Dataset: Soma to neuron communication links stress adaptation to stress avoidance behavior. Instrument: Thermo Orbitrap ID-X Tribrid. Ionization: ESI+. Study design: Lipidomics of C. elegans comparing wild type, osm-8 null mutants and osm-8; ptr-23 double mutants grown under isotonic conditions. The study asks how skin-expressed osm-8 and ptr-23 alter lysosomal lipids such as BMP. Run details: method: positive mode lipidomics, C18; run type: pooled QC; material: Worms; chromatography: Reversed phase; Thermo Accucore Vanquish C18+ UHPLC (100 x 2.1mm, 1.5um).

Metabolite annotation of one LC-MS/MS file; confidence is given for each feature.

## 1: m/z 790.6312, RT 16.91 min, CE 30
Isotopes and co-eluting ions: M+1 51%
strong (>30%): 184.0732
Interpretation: Fragments are those of a phosphatidylcholine. Mass fits PC 36:0, C44H88NO8P, as [M+H]+.
Peak formulas, by exact mass: 184.0732 C5H15NO4P+

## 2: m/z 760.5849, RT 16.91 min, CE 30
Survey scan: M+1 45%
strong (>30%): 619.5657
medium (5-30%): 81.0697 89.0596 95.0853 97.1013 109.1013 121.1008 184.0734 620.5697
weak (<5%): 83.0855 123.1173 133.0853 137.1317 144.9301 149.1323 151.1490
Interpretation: The ion is C42H83NO8P+. Likely class: Glycerophospholipids.
Peak formulas, by exact mass: 81.0697 C6H9+; 83.0855 C6H11+; 95.0853 C7H11+; 97.1013 C7H13+; 109.1013 C8H13+; 121.1008 C9H13+; 184.0734 C5H15NO4P+; 619.5657 C40H75O4+

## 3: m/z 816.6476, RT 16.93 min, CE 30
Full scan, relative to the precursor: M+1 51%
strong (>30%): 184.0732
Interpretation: Ion C46H91NO8P+, likely [M+H]+ of C46H90NO8P; structure open. Likely class: Glycerophospholipids.
Peak formulas, by exact mass: 184.0732 C5H15NO4P+

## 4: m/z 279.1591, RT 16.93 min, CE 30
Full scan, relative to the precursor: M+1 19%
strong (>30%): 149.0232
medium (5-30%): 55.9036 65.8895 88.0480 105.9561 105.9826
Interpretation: The ion is C16H23O4+. Likely class: Benzene and substituted derivatives.
Structure candidates for C16H22O4 [M+H]+, most likely first: Dibutyl phthalate, CCCCOC(=O)c1ccccc1C(=O)OCCCC, p=15%; Diisobutyl phthalate, CC(C)COC(=O)c1ccccc1C(=O)OCC(C)C, p=6%; Octyl hydrogen phthalate, CCCCCCCCOC(=O)c1ccccc1C(=O)O, p=6%; not listed, p=73%
Peak formulas, by exact mass: 149.0232 C8H5O3+

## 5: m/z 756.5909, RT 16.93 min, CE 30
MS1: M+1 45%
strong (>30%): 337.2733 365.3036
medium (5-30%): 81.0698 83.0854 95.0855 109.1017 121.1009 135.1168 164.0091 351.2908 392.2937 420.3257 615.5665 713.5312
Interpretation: Ion C43H83NO7P+, likely [M+H]+ of C43H82NO7P; structure open. Likely class: Glycerophospholipids.
Peak formulas, by exact mass: 81.0698 C6H9+; 83.0854 C6H11+; 95.0855 C7H11+; 109.1017 C8H13+; 121.1009 C9H13+; 135.1168 C10H15+; 337.2733 C21H37O3+; 351.2908 C25H37N+•; 365.3036 C23H41O3+; 392.2937 C27H38NO+

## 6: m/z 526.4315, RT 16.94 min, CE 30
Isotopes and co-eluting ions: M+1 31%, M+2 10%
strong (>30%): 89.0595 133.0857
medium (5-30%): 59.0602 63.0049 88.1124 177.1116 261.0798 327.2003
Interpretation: Ion C27H60NO8+, likely [M+NH4]+ of C27H56O8; structure open. Likely class: Organooxygen compounds.
Structure candidates for C27H56O8 [M+NH4]+, most likely first: CCCCCCCCCCCCCOCCOCCOCCOCCOCCOCCOCCO, p=19%; CCCCCCCCCCCC(C)OCCOCCOCCOCCOCCOCCOCCO (in silico), p=10%; not listed, p=71%
Peak formulas, by exact mass: 327.2003 C14H31O8+

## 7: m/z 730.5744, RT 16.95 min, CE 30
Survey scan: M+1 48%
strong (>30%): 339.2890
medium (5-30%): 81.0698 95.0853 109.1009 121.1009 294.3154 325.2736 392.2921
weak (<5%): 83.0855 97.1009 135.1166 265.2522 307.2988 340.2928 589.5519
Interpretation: The ion is C41H81NO7P+. Likely class: Glycerophospholipids.
Peak formulas, by exact mass: 81.0698 C6H9+; 83.0855 C6H11+; 95.0853 C7H11+; 97.1009 C7H13+; 109.1009 C8H13+; 121.1009 C9H13+; 135.1166 C10H15+; 294.3154 C20H40N+; 307.2988 C21H39O+; 325.2736 C20H37O3+; 339.2890 C21H39O3+; 392.2921 C20H43NO4P+

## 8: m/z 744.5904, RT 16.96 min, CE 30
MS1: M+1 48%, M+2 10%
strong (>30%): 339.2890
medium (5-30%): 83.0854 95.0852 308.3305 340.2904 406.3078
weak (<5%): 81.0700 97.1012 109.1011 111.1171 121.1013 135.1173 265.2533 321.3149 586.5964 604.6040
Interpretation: Ion C42H83NO7P+, likely [M+H]+ of C42H82NO7P; structure open. Likely class: Glycerophospholipids.
Peak formulas, by exact mass: 81.0700 C6H9+; 83.0854 C6H11+; 95.0852 C7H11+; 109.1011 C8H13+; 111.1171 C8H15+; 121.1013 C9H13+; 308.3305 C21H42N+; 339.2890 C21H39O3+; 406.3078 C21H45NO4P+

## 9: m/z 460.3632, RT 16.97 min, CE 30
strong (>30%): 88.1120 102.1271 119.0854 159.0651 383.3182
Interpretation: The ion is C25H50NO6+.
Peak formulas, by exact mass: 119.0854 C9H11+; 159.0651 C7H11O4+

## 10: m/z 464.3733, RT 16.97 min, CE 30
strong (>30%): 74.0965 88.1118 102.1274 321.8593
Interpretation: The ion is C28H50NO4+.
Peak formulas, by exact mass: 74.0965 C4H12N+; 88.1118 C5H14N+; 102.1274 C6H16N+

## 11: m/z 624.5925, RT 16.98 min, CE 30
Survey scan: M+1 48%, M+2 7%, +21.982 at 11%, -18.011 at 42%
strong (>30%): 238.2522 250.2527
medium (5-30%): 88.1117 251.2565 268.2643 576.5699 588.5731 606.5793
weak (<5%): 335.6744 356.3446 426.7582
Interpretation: Ion C39H78NO4+, likely [M+H]+ of C39H77NO4; structure open.
Peak formulas, by exact mass: 88.1117 C5H14N+; 238.2522 C16H32N+; 250.2527 C17H32N+; 576.5699 C38H74NO2+ loss of CH4O2; 606.5793 C39H76NO3+ loss of H2O

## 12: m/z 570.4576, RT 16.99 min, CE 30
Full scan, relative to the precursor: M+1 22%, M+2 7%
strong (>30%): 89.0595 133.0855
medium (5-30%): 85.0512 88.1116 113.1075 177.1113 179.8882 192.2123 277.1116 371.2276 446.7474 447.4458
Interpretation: Ion C29H64NO9+, likely [M+NH4]+ of C29H60O9; structure open. Likely class: Organooxygen compounds.
Structure candidates for C29H60O9 [M+NH4]+, most likely first: CCCCCCCCCCCC(C)OCCOCCOCCOCCOCCOCCOCCOCCO, p=26%; CCCCCCCCCCCCCOCCOCCOCCOCCOCCOCCOCCOCCO, p=14%; CCCCCCCCCCC(CC)OCCOCCOCCOCCOCCOCCOCCOCCO (in silico), p=4%; CCCCCCC(CCCCCC)OCCOCCOCCOCCOCCOCCOCCOCCO (in silico), p=3%; not listed, p=53%
Peak formulas, by exact mass: 89.0595 C4H9O2+; 133.0855 C6H13O3+; 177.1113 C8H17O4+; 371.2276 C16H35O9+
